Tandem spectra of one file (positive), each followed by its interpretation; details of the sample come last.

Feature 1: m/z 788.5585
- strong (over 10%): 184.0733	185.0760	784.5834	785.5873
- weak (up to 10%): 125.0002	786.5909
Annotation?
Composition C44H80NNaO7P+; not identified further. Another ion of the same compound would help confirm this. RT = 666 s

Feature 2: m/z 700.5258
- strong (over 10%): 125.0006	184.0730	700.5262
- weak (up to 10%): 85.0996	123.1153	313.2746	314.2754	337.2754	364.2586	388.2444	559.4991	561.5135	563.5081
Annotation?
Ion formula probably C39H75NO7P+. RT = 654 s.
Peak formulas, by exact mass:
- m/z 125.0006 C2H6O4P+
- m/z 184.0730 C5H15NO4P+
- m/z 313.2746 C19H37O3+
- m/z 388.2444 C16H39NO7P+
- m/z 700.5262 C39H75NO7P+ (precursor)

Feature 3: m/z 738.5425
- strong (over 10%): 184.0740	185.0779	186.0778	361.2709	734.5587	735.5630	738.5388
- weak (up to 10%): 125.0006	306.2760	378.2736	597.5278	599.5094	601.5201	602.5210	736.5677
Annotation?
Lipid: PC O-34:5 (C42H76NO7P, [M+H]+). RT = 632 s.
Peak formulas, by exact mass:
- m/z 125.0006 C2H6O4P+
- m/z 184.0740 C5H15NO4P+
- m/z 601.5201 C39H69O4+ (C3H8NO3P lost)
- m/z 738.5388 C42H77NO7P+ (precursor)

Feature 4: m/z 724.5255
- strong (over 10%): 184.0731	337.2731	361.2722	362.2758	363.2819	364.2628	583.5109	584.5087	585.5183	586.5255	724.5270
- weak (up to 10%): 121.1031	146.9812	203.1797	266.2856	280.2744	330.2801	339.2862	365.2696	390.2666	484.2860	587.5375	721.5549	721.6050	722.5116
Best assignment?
Composition C41H75NO7P+; not identified further. RT = 666 s.
Peak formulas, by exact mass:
- m/z 184.0731 C5H15NO4P+
- m/z 203.1797 C15H23+
- m/z 330.2801 C22H36NO+
- m/z 337.2731 C21H37O3+
- m/z 361.2722 C23H37O3+
- m/z 364.2628 C25H34NO+
- m/z 365.2696 C22H37O4+
- m/z 587.5375 C39H71O3+ (C2H4NO4P lost)
- m/z 724.5270 C41H75NO7P+ (precursor)

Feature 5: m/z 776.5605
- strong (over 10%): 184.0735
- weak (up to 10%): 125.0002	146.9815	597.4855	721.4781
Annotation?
Likely formula C45H78NO7P ([M+H]+, ion C45H79NO7P+). RT = 638 s.
Peak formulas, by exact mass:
- m/z 125.0002 C2H6O4P+
- m/z 184.0735 C5H15NO4P+

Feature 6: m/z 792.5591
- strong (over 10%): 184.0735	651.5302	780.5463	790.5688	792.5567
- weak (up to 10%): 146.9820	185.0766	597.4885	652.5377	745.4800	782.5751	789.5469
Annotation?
No annotation. RT = 655 s

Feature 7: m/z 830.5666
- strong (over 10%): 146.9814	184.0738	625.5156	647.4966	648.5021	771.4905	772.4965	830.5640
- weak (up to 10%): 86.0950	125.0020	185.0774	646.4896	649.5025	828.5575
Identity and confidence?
Composition C46H82NNaO8P+; not identified further. Likely class: Glycerophospholipids. RT = 650 s.
Peak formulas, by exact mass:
- m/z 146.9814 C2H5NaO4P+
- m/z 771.4905 C43H73NaO8P+ (C3H9N lost)

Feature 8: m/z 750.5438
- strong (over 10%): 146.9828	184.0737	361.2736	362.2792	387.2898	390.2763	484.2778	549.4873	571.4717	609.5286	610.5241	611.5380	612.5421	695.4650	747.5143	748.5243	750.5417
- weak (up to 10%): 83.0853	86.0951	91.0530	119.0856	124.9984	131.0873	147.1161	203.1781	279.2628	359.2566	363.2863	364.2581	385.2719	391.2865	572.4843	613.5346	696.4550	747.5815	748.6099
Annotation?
Composition C43H77NO7P+; not identified further. RT = 658 s.
Peak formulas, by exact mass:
- m/z 83.0853 C6H11+
- m/z 119.0856 C9H11+
- m/z 147.1161 C11H15+
- m/z 184.0737 C5H15NO4P+
- m/z 359.2566 C23H35O3+
- m/z 361.2736 C23H37O3+
- m/z 387.2898 C25H39O3+
- m/z 390.2763 C20H41NO4P+
- m/z 549.4873 C35H65O4+
- m/z 571.4717 C37H63O4+ (C6H14NO3P lost)
- m/z 572.4843 C40H62NO+ (C3H15O6P lost)
- m/z 611.5380 C41H71O3+ (C2H6NO4P lost)
- m/z 750.5417 C43H77NO7P+ (precursor)

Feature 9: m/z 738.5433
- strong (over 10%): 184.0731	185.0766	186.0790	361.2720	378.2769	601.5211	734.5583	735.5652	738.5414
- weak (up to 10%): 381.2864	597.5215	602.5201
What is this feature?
Level 3: PC O-34:5 | C42H76NO7P | [M+H]+. RT = 641 s.
Peak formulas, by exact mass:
- m/z 184.0731 C5H15NO4P+
- m/z 361.2720 C23H37O3+
- m/z 378.2769 C19H41NO4P+
- m/z 597.5215 C40H69O3+ (C2H8NO4P lost)
- m/z 738.5414 C42H77NO7P+ (precursor)

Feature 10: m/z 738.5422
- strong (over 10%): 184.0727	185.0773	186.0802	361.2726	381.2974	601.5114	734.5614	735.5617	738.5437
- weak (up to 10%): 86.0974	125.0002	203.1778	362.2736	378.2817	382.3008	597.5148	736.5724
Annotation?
ether phosphatidylcholine; PC O-34:5; C42H76NO7P; [M+H]+. RT = 639 s.
Peak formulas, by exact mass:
- m/z 125.0002 C2H6O4P+
- m/z 184.0727 C5H15NO4P+
- m/z 361.2726 C23H37O3+
- m/z 738.5437 C42H77NO7P+ (precursor)

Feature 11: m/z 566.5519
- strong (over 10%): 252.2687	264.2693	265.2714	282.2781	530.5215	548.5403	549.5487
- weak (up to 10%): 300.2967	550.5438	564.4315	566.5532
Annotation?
Fragments are those of a ceramide. Mass fits Cer 18:1;O2/18:0, C36H71NO3, as [M+H]+. RT = 674 s.
Peak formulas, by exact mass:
- m/z 252.2687 C17H34N+
- m/z 264.2693 C18H34N+
- m/z 282.2781 C18H36NO+
- m/z 548.5403 C36H70NO2+ (H2O lost)
- m/z 566.5532 C36H72NO3+ (precursor)

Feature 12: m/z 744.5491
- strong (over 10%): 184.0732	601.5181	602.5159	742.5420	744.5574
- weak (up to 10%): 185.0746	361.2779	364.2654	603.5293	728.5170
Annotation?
Composition C41H79NO8P+; not identified further. Likely class: Glycerophospholipids. RT = 659 s.
Peak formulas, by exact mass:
- m/z 184.0732 C5H15NO4P+
- m/z 601.5181 C39H69O4+ (C2H10NO4P lost)
- m/z 602.5159 C38H68NO4+ (C3H11O4P lost)
- m/z 744.5574 C41H79NO8P+ (precursor)

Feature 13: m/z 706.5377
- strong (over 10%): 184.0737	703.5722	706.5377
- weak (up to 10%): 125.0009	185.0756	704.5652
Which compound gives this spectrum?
Lipid: PC 30:0 (C38H76NO8P, [M+H]+). Only the total of carbons and double bonds is known. RT = 667 s.
Peak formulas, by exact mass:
- m/z 184.0737 C5H15NO4P+
- m/z 706.5377 C38H77NO8P+ (precursor)

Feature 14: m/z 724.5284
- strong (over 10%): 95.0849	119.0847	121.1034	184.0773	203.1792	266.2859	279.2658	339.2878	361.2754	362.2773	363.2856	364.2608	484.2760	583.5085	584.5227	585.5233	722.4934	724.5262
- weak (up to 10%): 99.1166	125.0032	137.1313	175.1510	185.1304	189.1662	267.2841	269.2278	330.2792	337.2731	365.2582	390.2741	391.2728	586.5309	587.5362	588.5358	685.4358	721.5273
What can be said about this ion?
Composition C41H75NO7P+; not identified further. Likely class: Glycerophospholipids. RT = 663 s.
Peak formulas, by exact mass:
- m/z 95.0849 C7H11+
- m/z 99.1166 C7H15+
- m/z 119.0847 C9H11+
- m/z 203.1792 C15H23+
- m/z 330.2792 C22H36NO+
- m/z 337.2731 C21H37O3+
- m/z 339.2878 C21H39O3+
- m/z 361.2754 C26H35N+•
- m/z 364.2608 C18H39NO4P+
- m/z 583.5085 C39H67O3+ (C2H8NO4P lost)
- m/z 585.5233 C39H69O3+ (C2H6NO4P lost)
- m/z 588.5358 C38H70NO3+ (C3H5O4P lost)
- m/z 724.5262 C41H75NO7P+ (precursor)

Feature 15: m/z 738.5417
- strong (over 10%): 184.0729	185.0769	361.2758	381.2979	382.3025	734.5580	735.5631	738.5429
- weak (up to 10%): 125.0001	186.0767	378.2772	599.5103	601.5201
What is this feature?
Lipid: PC O-34:5 (C42H76NO7P, [M+H]+). RT = 634 s.
Peak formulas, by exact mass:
- m/z 125.0001 C2H6O4P+
- m/z 184.0729 C5H15NO4P+
- m/z 361.2758 C26H35N+•
- m/z 378.2772 C19H41NO4P+
- m/z 601.5201 C39H69O4+ (C3H8NO3P lost)
- m/z 738.5429 C42H77NO7P+ (precursor)

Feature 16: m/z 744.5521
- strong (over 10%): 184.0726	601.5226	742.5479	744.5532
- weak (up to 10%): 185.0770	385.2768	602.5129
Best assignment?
Likely formula C41H78NO8P ([M+H]+, ion C41H79NO8P+). RT = 655 s.
Peak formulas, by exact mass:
- m/z 184.0726 C5H15NO4P+
- m/z 602.5129 C38H68NO4+ (C3H11O4P lost)

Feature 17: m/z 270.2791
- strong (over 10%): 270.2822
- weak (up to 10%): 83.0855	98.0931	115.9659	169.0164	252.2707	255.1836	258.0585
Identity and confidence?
No annotation. RT = 667 s

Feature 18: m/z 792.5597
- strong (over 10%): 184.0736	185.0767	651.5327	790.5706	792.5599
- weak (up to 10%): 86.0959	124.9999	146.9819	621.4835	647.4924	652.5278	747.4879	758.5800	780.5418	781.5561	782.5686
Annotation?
Not annotated. RT = 658 s

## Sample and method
Species: Mus musculus
Acquired on: maXis
Study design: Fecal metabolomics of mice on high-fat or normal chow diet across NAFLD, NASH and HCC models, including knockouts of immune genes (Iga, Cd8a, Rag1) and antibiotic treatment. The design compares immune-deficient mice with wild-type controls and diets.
Health: HCC
Material: feces
Antibiotics: none
Extract: ethanol-water (9:1)
Time: 11 months
Method: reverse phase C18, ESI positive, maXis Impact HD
Treatment: high-fat diet
Strain: C57Bl/6
Title: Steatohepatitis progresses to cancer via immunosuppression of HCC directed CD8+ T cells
